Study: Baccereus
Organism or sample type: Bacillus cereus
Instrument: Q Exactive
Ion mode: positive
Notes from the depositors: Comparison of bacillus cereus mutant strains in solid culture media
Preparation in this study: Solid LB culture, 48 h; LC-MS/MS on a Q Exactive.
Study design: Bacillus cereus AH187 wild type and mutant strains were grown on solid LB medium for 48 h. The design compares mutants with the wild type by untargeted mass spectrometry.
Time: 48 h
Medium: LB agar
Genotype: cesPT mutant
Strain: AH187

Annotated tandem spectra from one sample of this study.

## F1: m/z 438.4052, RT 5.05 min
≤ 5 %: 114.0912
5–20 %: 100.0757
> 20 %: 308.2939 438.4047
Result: Ion C26H52N3O2+, likely [M+H]+ of C26H51N3O2; structure open. Confidence 0.87.
Peaks:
438.4047 = precursor
308.2939 = C20H38NO+
114.0912 = C6H12NO+
100.0757 = C5H10NO+

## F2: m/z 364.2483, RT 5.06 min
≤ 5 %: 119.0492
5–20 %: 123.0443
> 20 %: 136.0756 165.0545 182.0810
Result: [M+H]+ of N-Dodecanoyl-L-Tyrosine (C21H33NO4); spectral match. c1cc(O)ccc1CC(NC(=O)CCCCCCCCCCC)C(=O)O Chain, branch and double-bond positions are not determined. Belongs to Carboxylic acids and derivatives.
Peaks:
182.0810 = C9H12NO3+
165.0545 = C9H9O3+
136.0756 = C8H10NO+
123.0443 = C7H7O2+
119.0492 = C8H7O+

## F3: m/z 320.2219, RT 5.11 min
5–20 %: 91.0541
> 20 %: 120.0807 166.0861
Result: [M+H]+ of Phe-C10:0 (C19H29NO3); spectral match. CCCCCCCCCC(=O)NC(Cc1ccccc1)C(=O)O.
Peaks:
166.0861 = C9H12NO2+ (*NC(Cc1ccccc1)C(=O)O)
120.0807 = C8H10N+ phenylalanine immonium

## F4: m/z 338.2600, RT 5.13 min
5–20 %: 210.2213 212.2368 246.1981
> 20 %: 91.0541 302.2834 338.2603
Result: Ion formula C21H37ClN+; adduct and structure open. Class: Benzene and substituted derivatives. Confidence 1.00.
Peaks:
338.2603 = precursor
302.2834 = C21H36N+
246.1981 = C14H29ClN+
212.2368 = C14H30N+
210.2213 = C14H28N+
91.0541 = C7H7+

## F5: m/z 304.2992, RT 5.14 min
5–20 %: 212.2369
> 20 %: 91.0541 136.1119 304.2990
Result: Ion C21H38N+, likely [M]+ of C21H38N; structure open. Class: Benzene and substituted derivatives. Confidence 0.90.
Structure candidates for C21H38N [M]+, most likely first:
Benzododecinium, CCCCCCCCCCCC[N+](C)(C)Cc1ccccc1 0.30
benzyl-dodecan-2-yl-dimethylazanium, CCCCCCCCCCC(C)[N+](C)(C)Cc1ccccc1 0.05
something else 0.65
Peaks:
304.2990 = precursor
212.2369 = C14H30N+
136.1119 = C9H14N+
91.0541 = C7H7+

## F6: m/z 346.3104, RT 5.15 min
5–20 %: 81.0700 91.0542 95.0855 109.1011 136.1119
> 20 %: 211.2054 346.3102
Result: Ion C23H40NO+, likely [M]+ of C23H40NO; structure open. Confidence 0.98.
Structure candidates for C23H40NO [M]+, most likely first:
CCCCCCCCCCC(=O)CCC[N+](C)(C)Cc1ccccc1 (in silico) 0.17
something else 0.83
Peaks:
346.3102 = precursor
211.2054 = C14H27O+
136.1119 = C9H14N+
109.1011 = C8H13+
95.0855 = C7H11+
91.0542 = C7H7+
81.0700 = C6H9+

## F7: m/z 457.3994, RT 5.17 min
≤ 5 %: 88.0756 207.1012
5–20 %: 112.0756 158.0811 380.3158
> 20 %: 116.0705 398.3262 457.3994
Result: Ion formula C26H53N2O4+; adduct and structure open. Confidence 0.99.
Peaks:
457.3994 = precursor
398.3262 = C23H44NO4+
380.3158 = C23H42NO3+
207.1012 = C12H15O3+
158.0811 = C7H12NO3+
116.0705 = C5H10NO2+
112.0756 = C6H10NO+
88.0756 = C4H10NO+

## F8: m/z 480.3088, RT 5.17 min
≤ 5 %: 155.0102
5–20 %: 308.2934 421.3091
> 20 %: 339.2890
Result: lysophosphatidylethanolamine; LPE 18:1; C23H46NO7P; [M+H]+.
Peaks:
421.3091 = C22H46O5P+
339.2890 = C21H39O3+
308.2934 = C20H38NO+
155.0102 = C3H8O5P+
